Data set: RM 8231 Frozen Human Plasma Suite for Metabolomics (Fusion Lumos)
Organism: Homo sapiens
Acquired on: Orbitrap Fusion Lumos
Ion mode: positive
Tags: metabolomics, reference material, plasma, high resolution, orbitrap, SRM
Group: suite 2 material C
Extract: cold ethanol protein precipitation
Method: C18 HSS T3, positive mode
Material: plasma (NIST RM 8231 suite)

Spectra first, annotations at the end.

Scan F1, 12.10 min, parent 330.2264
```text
- 60.0803=15 = C3H10N+
- 67.0537=19 = C5H7+
- 81.0693=9 = C6H9+
- 85.0277=100 = C4H5O2+
- 109.1004=50 = C8H13+
- 120.0800=16 = C8H10N+
- 123.1161=9 = C9H15+
- 127.1110=22 = C8H15O+
- 149.0701=26
- 150.0901=10 = C9H12NO+
- 168.1008=11 = C9H14NO2+
- 182.0625=42
- 253.1424=10 = C14H21O4+ loss of C3H11NO
- 330.2266=34 = C17H32NO5+ (precursor)
```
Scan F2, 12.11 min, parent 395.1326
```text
- 85.0277=4 = C4H5O2+
- 117.0693=4 = C9H9+
- 141.0175=11 = C6H5O4+
- 145.1004=17 = C11H13+
- 173.0953=8 = C12H13O+
- 191.1059=100 = C12H15O2+
- 219.1007=3
```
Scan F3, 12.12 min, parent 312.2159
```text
- 60.0806=12 = C3H10N+
- 67.0539=9 = C5H7+
- 81.0695=11 = C6H9+
- 85.0280=100 = C4H5O2+
- 93.0695=3
- 123.1163=41 = C9H15+
- 144.1013=3
- 151.1111=5 = C10H15O+
- 253.1424=12 = C14H21O4+ loss of C3H9N
- 312.2156=29 = C17H30NO4+ (precursor)
```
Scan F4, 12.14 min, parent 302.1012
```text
- 134.0592=3
- 162.0542=14 = C9H8NO2+
- 186.0905=5 = C12H12NO+
- 200.1061=12 = C13H14NO+
- 210.0905=3
- 214.0853=7 = C13H12NO2+ loss of C3H4O3
- 228.0643=4
- 228.1008=18 = C14H14NO2+ loss of C2H2O3
- 228.1215=6
- 241.0916=4
- 242.0997=7
- 256.0958=100 = C15H14NO3+ loss of CH2O2
- 284.0899=5 = C16H14NO4+ loss of H2O
- 302.1018=8 = C16H16NO5+ (precursor)
```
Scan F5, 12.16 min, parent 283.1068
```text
- 57.0693=9 = C4H9+
- 134.0956=8
- 198.0775=11 = C12H10N2O+•
- 210.0904=9 = C14H12NO+ loss of C2H3NO2
- 212.0936=13 = C13H12N2O+•
- 213.1013=24 = C13H13N2O+ loss of C3H2O2
- 226.0729=24 = C13H10N2O2+•
- 227.1170=13 = C14H15N2O+ loss of C2O2
- 240.0885=17 = C14H12N2O2+•
- 241.0961=100 = C14H13N2O2+ loss of C2H2O
- 255.1119=24 = C15H15N2O2+ loss of CO
- 268.9779=27
- 270.9931=20
- 283.1084=37 = C16H15N2O3+ (precursor)
```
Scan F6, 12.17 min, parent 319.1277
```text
- 62.9812=16
- 67.0536=12 = C5H7+
- 138.0538=17 = C7H8NO2+
- 188.0694=12 = C11H10NO2+
- 214.0853=30 = C13H12NO2+
- 228.1014=19
- 241.0960=17 = C14H13N2O2+ loss of C2H6O3
- 242.0799=44 = C14H12NO3+ loss of C2H7NO2
- 255.1120=24 = C15H15N2O2+ loss of CH2O2 + H2O
- 256.0959=100 = C15H14NO3+ loss of CH5NO2
- 273.1222=31 = C15H17N2O3+ loss of CH2O2
- 274.1063=76 = C15H16NO4+ loss of CH3NO
- 283.1068=22
- 284.0903=12 = C16H14NO4+ loss of H2O + NH3
```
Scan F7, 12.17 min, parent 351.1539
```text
- 127.0382=15 = C6H7O3+
- 148.0749=31 = C9H10NO+
- 162.0776=19 = C9H10N2O+•
- 162.0907=23 = C10H12NO+
- 163.0858=70 = C9H11N2O+
- 164.0936=41 = C9H12N2O+•
- 187.0857=39 = C11H11N2O+
- 188.0698=34 = C11H10NO2+
- 190.0855=42 = C11H12NO2+
- 191.0806=34 = C10H11N2O2+
- 205.0963=100 = C11H13N2O2+
- 206.1041=27 = C11H14N2O2+•
- 207.1118=42 = C11H15N2O2+
- 351.1537=43 = C17H23N2O6+ (precursor)
```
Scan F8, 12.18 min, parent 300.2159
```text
- 60.0803=9 = C3H10N+
- 69.0693=14 = C5H9+
- 85.0277=100 = C4H5O2+
- 111.1160=7 = C8H15+
- 139.1109=10 = C9H15O+
- 241.1423=7 = C13H21O4+ loss of C3H9N
- 300.2159=11 = C16H30NO4+ (precursor)
```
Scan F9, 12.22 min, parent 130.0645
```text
- 55.0539=1
- 56.0491=1
- 84.0438=1
- 84.0802=3
- 95.0485=12
- 102.0458=1
- 103.0536=20 = C8H7+ loss of HCN
- 105.0441=3
- 128.0488=3
- 130.0643=100 = C9H8N+ (precursor)
```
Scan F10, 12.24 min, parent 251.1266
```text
- 57.0330=6 = C3H5O+
- 57.0695=5 = C4H9+
- 67.0537=8 = C5H7+
- 79.0535=9 = C6H7+
- 81.0693=9 = C6H9+
- 85.0277=100 = C4H5O2+
- 93.0692=10 = C7H9+
- 95.0484=7 = C6H7O+
- 107.0851=5 = C8H11+
- 121.1006=7 = C9H13+
- 193.0834=6
- 218.0830=10
- 219.0912=10
- 251.1239=24 = C14H19O4+ (precursor)
```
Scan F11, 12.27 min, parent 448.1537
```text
- 98.0960=19 = C6H12N+
- 148.0750=3 = C9H10NO+ (*c1ccc2c(c1)N=C(O)CC2)
- 164.0699=8 = C9H10NO2+ (*Oc1ccc2c(c1)N=C(O)CC2)
- 176.0698=28 = C10H10NO2+ (*COc1ccc2c(c1)N=C(O)CC2)
- 188.0021=3 = C8H8Cl2N+
- 218.1167=15 = C13H16NO2+ (*CCCCOc1ccc2c(c1)N=C(O)CC2)
- 243.0440=5 = C11H13Cl2N2+ (*CN1CCN(c2cccc(Cl)c2Cl)CC1)
- 285.0907=100 = C14H19Cl2N2+ (*CCCCN1CCN(c2cccc(Cl)c2Cl)CC1)
- 287.0880=16
- 448.1525=67 = C23H28Cl2N3O2+ (precursor)
```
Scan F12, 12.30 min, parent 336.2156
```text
- 60.0804=9 = C3H10N+
- 81.0693=4
- 85.0278=100 = C4H5O2+
- 91.0535=9 = C7H7+
- 93.0692=3
- 105.0691=8 = C8H9+
- 133.1004=7 = C10H13+
- 137.0591=3
- 144.1011=5 = C7H14NO2+
- 147.1161=15 = C11H15+
- 175.1110=5 = C12H15O+
- 277.1421=10 = C16H21O4+ loss of C3H9N
- 336.2176=18 = C19H30NO4+ (precursor)
```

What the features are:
F1 (330.2264): acylcarnitine; CAR 10:1;O; C17H31NO5; [M+H]+.
F2 (395.1326): The ion is C19H23O9+.
F3 (312.2159): Level 3: CAR 10:2 | C17H29NO4 | [M+H]+.
F4 (302.1012): Likely formula C16H15NO5 ([M+H]+, ion C16H16NO5+). Estimated probability 0.83.
F5 (283.1068): The ion is C16H15N2O3+. Estimated probability 0.99.
F6 (319.1277): The ion is C16H19N2O5+.
F7 (351.1539): Best ion formula, uncertain: C17H23N2O6+. Another ion of the same compound would help confirm this.
F8 (300.2159): Lipid: CAR 9:1 (C16H29NO4, [M+H]+). The chain is known only by its carbons and double bonds.
F9 (130.0645): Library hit: Quinoline; C9H7N; [M+H]+; c1ccc2ncccc2c1. The spectrum does not separate it from Isoquinoline (c1ccc2cnccc2c1).
F10 (251.1266): The ion is C14H19O4+. Estimated probability 0.99.
Chance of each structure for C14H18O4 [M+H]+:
- C=C(CO)C(=O)OC1CC2CC1C1C2CC2OC21: 6%
- C=C(CO)C(=O)OC1CC2CC1C1CC3OC3C21: 4%
- something else: 90%
F11 (448.1537): Aripiprazole, C23H27Cl2N3O2, [M+H]+, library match (level 2). SMILES OC1=Nc2cc(OCCCCN3CCN(c4cccc(Cl)c4Cl)CC3)ccc2CC1
F12 (336.2156): The ion is C19H30NO4+. Class: Fatty Acyls. Estimated probability 1.00.
